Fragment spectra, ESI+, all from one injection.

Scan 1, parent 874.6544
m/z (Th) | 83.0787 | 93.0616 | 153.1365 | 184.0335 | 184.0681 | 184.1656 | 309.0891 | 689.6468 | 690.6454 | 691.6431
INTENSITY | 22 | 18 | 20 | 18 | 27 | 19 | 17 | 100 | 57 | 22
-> PS 42:1, C48H92NO10P, [M+H]+; phosphatidylserine by its class-specific fragments. Only the total of carbons and double bonds is known. RT = 7.9 min.
Annotated peaks: 689.6468 C45H85O4+ loss of C3H8NO6P; 690.6454 C41H89NO4P+ loss of C7H4O6

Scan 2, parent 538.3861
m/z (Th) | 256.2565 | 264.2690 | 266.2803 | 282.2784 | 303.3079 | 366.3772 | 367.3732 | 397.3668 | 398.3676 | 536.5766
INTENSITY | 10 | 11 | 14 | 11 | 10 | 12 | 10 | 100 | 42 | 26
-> lysophosphatidylethanolamine; LPE 22:0; C27H56NO7P; [M+H]+. RT = 8.9 min.
Annotated peaks: 264.2690 C18H34N+; 282.2784 C18H36NO+; 397.3668 C25H49O3+ loss of C2H8NO4P

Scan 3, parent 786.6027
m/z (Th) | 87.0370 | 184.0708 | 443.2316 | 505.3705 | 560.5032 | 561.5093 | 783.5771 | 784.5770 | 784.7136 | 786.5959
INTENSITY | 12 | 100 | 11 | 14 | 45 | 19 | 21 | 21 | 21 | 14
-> [M+H]+ of PC 36:2, C44H84NO8P (rule-based lipid annotation). Sum composition; the individual chains are not resolved. RT = 12.6 min.
Annotated peaks: 560.5032 C36H66NO3+; 786.5959 C44H85NO8P+ precursor

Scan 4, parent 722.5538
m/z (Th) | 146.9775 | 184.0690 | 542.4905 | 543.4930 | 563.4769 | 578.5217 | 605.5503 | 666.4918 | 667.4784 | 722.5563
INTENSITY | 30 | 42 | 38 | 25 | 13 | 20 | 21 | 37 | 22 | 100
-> The ion is C40H77NNaO8+. This ion alone may not settle the call. (p = 0.92). RT = 10.9 min.
Annotated peaks: 542.4905 C34H65NNaO2+ loss of C6H12O6; 543.4930 C33H67O5+ loss of C7H10NNaO3; 666.4918 C36H69NNaO8+ loss of C4H8; 722.5563 C40H77NNaO8+ precursor

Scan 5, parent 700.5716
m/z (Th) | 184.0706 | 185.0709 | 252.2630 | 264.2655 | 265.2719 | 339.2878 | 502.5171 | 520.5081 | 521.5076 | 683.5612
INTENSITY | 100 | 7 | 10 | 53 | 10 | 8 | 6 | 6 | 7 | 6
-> hexosylceramide; HexCer 18:1;O2/16:0; C40H77NO8; [M+H]+. Double-bond positions are not determined. RT = 10.9 min.
Annotated peaks: 264.2655 C18H34N+; 339.2878 C21H39O3+; 520.5081 C34H66NO2+ loss of C6H12O6; 521.5076 C38H65+ loss of C2H13NO8

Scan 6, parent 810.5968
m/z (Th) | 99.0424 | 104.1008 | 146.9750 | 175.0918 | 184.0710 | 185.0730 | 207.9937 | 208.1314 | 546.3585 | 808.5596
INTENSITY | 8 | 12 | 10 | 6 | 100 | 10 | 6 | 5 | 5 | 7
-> PC 38:4, C46H84NO8P, [M+H]+; phosphatidylcholine by its class-specific fragments. Only the total of carbons and double bonds is known. RT = 7.4 min.
Annotated peaks: 99.0424 C5H7O2+; 208.1314 C12H18NO2+

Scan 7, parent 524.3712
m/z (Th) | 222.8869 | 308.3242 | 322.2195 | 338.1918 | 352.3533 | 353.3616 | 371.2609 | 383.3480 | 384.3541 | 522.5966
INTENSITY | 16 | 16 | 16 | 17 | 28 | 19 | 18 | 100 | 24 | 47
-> LPE 21:0, C26H54NO7P, [M+H]+; lysophosphatidylethanolamine by its class-specific fragments. RT = 8.5 min.
Annotated peaks: 352.3533 C23H46NO+ loss of C3H9O6P; 383.3480 C24H47O3+ loss of C2H8NO4P

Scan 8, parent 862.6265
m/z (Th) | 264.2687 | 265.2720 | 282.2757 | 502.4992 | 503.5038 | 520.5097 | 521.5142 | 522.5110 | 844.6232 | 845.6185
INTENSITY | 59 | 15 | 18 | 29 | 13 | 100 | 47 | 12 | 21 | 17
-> Tentative: Hex2Cer 18:1;O2/16:0 (C46H87NO13, [M+H]+). Compound class: dihexosylceramide. RT = 10.4 min.
Annotated peaks: 264.2687 C18H34N+; 282.2757 C18H36NO+; 502.4992 C34H64NO+; 520.5097 C34H66NO2+

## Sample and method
Study organism: Homo sapiens
Acquired on: maXis
Preparation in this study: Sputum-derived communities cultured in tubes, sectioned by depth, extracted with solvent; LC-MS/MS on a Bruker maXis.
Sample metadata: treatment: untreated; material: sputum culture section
Title: 3D WinCF Tubes
